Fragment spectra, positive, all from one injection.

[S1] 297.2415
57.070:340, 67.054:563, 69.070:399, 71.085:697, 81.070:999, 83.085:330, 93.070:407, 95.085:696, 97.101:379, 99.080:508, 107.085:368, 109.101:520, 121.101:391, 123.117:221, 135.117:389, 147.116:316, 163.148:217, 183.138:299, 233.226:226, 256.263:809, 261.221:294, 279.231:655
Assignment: Composition C18H33O3+; not identified further. Elutes at 7.3 min.
Fragment ions: m/z 57.070 C4H9+ | m/z 67.054 C5H7+ | m/z 69.070 C5H9+ | m/z 71.085 C5H11+ | m/z 81.070 C6H9+ | m/z 83.085 C6H11+ | m/z 93.070 C7H9+ | m/z 95.085 C7H11+ | m/z 97.101 C7H13+ | m/z 99.080 C6H11O+ | m/z 107.085 C8H11+ | m/z 109.101 C8H13+ | m/z 121.101 C9H13+ | m/z 123.117 C9H15+ | m/z 135.117 C10H15+ | m/z 147.116 C11H15+ | m/z 163.148 C12H19+ | m/z 183.138 C11H19O2+ | m/z 233.226 C17H29+ loss of CH2O2 + H2O | m/z 261.221 C18H29O+ loss of 2 H2O | m/z 279.231 C18H31O2+ loss of H2O

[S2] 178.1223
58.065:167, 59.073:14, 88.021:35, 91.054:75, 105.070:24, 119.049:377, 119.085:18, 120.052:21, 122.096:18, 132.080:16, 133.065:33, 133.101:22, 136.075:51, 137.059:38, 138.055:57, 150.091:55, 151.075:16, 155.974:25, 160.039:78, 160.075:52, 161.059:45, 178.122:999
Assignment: Composition C11H16NO+; not identified further. Elutes at 7.2 min.
Fragment ions: m/z 58.065 C3H8N+ | m/z 91.054 C7H7+ loss of C4H9NO | m/z 105.070 C8H9+ loss of C3H7NO | m/z 119.049 C8H7O+ loss of C3H9N | m/z 119.085 C9H11+ loss of C2H5NO | m/z 122.096 C8H12N+ loss of C3H4O | m/z 132.080 C9H10N+ loss of C2H6O | m/z 133.065 C9H9O+ loss of C2H7N | m/z 133.101 C10H13+ loss of CH3NO | m/z 136.075 C8H10NO+ loss of C3H6 | m/z 150.091 C9H12NO+ loss of C2H4 | m/z 178.122 C11H16NO+ (precursor)
Chance of each structure for C11H16NO [M]+: (2-formylphenyl)methyl-trimethylazanium, C[N+](C)(C)Cc1ccccc1C=O 16% | trimethyl(phenacyl)azanium, C[N+](C)(C)CC(=O)c1ccccc1 9% | (3-formylphenyl)methyl-trimethylazanium, C[N+](C)(C)Cc1cccc(C=O)c1 6% | none of these 69%

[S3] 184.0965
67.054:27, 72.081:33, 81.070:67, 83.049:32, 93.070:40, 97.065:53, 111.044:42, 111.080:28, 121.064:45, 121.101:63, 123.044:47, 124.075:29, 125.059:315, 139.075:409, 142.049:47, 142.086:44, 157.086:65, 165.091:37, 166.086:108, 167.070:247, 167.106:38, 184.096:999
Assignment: C9H14NO3+; most likely C9H13NO3 as [M+H]+. No structure assigned. Elutes at 7.3 min.
Fragment ions: m/z 67.054 C5H7+ | m/z 72.081 C4H10N+ | m/z 81.070 C6H9+ | m/z 83.049 C5H7O+ | m/z 93.070 C7H9+ loss of C2H5NO3 | m/z 97.065 C6H9O+ loss of C3H5NO2 | m/z 111.044 C6H7O2+ loss of C3H7NO | m/z 111.080 C7H11O+ loss of C2H3NO2 | m/z 121.064 C8H9O+ loss of CH5NO2 | m/z 123.044 C7H7O2+ loss of C2H7NO | m/z 124.075 C7H10NO+ loss of C2H4O2 | m/z 125.059 C7H9O2+ loss of C2H5NO | m/z 139.075 C8H11O2+ loss of CH3NO | m/z 142.049 C6H8NO3+ loss of C3H6 | m/z 142.086 C7H12NO2+ loss of C2H2O | m/z 157.086 C8H13O3+ loss of HCN | m/z 166.086 C9H12NO2+ loss of H2O | m/z 167.070 C9H11O3+ loss of NH3 | m/z 184.096 C9H14NO3+ (precursor)
Chance of each structure for C9H13NO3 [M+H]+: 3-Aipta, CC(=O)C1=C(O)C(C(C)C)NC1=O 20% | none of these 80%

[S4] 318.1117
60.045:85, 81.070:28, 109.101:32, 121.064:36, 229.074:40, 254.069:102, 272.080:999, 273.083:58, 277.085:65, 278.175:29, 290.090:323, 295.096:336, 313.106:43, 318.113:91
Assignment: Not annotated. Elutes at 7.2 min.

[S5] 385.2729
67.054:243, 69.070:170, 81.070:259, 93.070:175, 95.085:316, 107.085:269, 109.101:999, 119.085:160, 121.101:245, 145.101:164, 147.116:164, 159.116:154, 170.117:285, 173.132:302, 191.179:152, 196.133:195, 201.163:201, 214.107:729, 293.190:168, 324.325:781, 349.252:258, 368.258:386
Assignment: Composition C25H37O3+; not identified further. Elutes at 7.3 min.
Fragment ions: m/z 67.054 C5H7+ | m/z 69.070 C5H9+ | m/z 81.070 C6H9+ | m/z 93.070 C7H9+ | m/z 95.085 C7H11+ | m/z 107.085 C8H11+ | m/z 109.101 C8H13+ | m/z 119.085 C9H11+ | m/z 121.101 C9H13+ | m/z 145.101 C11H13+ | m/z 147.116 C11H15+ | m/z 159.116 C12H15+ | m/z 173.132 C13H17+ | m/z 191.179 C14H23+ | m/z 201.163 C15H21+ | m/z 349.252 C25H33O+ loss of 2 H2O

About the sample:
Organism: Alternaria
Mass spectrometer: Q Exactive
Preparation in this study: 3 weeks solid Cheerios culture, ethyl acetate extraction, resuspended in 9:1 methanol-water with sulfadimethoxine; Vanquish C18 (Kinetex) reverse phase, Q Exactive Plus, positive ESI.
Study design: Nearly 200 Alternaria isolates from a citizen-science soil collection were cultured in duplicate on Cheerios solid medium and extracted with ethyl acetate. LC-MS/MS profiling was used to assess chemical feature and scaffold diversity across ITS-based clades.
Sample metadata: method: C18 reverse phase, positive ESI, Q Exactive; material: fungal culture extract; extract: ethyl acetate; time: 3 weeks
Dataset: Chemical and Genetic Fungal Diversity
Keywords: LCMS, ALTERNARIA
Repository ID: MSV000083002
